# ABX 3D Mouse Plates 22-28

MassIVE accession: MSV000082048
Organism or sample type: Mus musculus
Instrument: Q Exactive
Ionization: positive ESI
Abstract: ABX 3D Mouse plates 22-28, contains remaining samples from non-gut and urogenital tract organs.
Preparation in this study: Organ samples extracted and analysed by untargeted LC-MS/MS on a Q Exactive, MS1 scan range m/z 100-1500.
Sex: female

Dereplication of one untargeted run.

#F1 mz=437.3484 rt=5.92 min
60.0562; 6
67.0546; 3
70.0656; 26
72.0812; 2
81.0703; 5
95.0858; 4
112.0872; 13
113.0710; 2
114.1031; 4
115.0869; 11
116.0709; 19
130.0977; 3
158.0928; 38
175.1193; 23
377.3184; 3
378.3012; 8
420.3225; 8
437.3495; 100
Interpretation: Ion C24H45N4O3+, likely [M+H]+ of C24H44N4O3; structure open. Class: Carboxylic acids and derivatives. Confidence 0.99.
Assigned peaks: 67.0546 C5H7+; 70.0656 C4H8N+; 72.0812 C4H10N+; 81.0703 C6H9+; 95.0858 C7H11+; 112.0872 C5H10N3+; 113.0710 C5H9N2O+; 114.1031 C5H12N3+; 115.0869 C5H11N2O+; 116.0709 C5H10NO2+; 130.0977 C5H12N3O+; 158.0928 C6H12N3O2+; 175.1193 C6H15N4O2+; 378.3012 C23H40NO3+ (loss of CH5N3); 420.3225 C24H42N3O3+ (loss of NH3); 437.3495 precursor

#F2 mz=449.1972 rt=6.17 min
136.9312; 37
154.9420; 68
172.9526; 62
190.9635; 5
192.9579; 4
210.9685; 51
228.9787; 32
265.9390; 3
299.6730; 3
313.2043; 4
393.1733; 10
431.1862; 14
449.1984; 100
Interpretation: Unknown.

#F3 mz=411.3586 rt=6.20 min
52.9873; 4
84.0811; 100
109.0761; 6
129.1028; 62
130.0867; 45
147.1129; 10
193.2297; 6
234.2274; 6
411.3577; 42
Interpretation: Ion C24H47N2O3+, likely [M+H]+ of C24H46N2O3; structure open. Confidence 0.99.
Assigned peaks: 84.0811 C5H10N+; 109.0761 C6H9N2+; 129.1028 C6H13N2O+; 130.0867 C6H12NO2+; 147.1129 C6H15N2O2+; 411.3577 precursor

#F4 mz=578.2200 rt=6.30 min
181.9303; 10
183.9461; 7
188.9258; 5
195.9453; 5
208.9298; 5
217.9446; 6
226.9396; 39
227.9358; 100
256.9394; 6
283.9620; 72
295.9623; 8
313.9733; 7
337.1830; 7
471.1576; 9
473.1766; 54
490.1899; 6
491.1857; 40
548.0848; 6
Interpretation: Unassigned.

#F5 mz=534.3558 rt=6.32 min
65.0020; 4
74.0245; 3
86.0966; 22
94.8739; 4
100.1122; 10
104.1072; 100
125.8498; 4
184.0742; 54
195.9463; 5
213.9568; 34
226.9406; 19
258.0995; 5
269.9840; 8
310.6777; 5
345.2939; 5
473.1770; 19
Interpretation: Fragments are those of a lysophosphatidylcholine. Mass fits LPC 19:2, C27H52NO7P, as [M+H]+.
Assigned peaks: 86.0966 C5H12N+; 100.1122 C6H14N+; 104.1072 C5H14NO+; 184.0742 C5H15NO4P+

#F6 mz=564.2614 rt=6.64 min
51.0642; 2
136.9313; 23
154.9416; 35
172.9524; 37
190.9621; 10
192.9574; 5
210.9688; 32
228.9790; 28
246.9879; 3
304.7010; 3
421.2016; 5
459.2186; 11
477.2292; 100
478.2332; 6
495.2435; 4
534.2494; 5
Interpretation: Not annotated.

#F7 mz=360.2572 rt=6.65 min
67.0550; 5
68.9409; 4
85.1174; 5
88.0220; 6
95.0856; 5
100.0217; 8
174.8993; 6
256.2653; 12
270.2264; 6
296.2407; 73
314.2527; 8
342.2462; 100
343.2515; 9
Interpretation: Ion C19H38NO3S+, likely [M+H]+ of C19H37NO3S; structure open. Class: Carboxylic acids and derivatives. Confidence 0.92.
Assigned peaks: 67.0550 C5H7+; 88.0220 C3H6NS+; 95.0856 C7H11+; 100.0217 C4H6NS+; 270.2264 C16H32NS+ (loss of C3H6O3); 296.2407 C18H34NS+ (loss of CH2O2 + H2O); 314.2527 C18H36NOS+ (loss of CH2O2); 342.2462 C19H36NO2S+ (loss of H2O)

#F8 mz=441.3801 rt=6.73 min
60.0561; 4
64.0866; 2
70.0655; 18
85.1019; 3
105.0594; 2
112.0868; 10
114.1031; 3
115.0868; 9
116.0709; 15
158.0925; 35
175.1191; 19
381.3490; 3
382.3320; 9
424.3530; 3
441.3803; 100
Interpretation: C24H48N4O3, [M+H]+: CCCCCCCCCCCCCCCCCC(=O)NC(CCCN=C(N)N)C(=O)O or an isomer (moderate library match). Branching and double-bond position are not determined by this spectrum.
Assigned peaks: 70.0655 C4H8N+; 85.1019 C6H13+; 112.0868 C5H10N3+; 114.1031 C5H12N3+; 115.0868 C5H11N2O+; 116.0709 C5H10NO2+; 158.0925 C6H12N3O2+; 175.1191 C6H15N4O2+; 381.3490 C23H45N2O2+ (loss of CH4N2O); 382.3320 C23H44NO3+ (loss of CH5N3); 424.3530 C24H46N3O3+ (loss of NH3); 441.3803 precursor
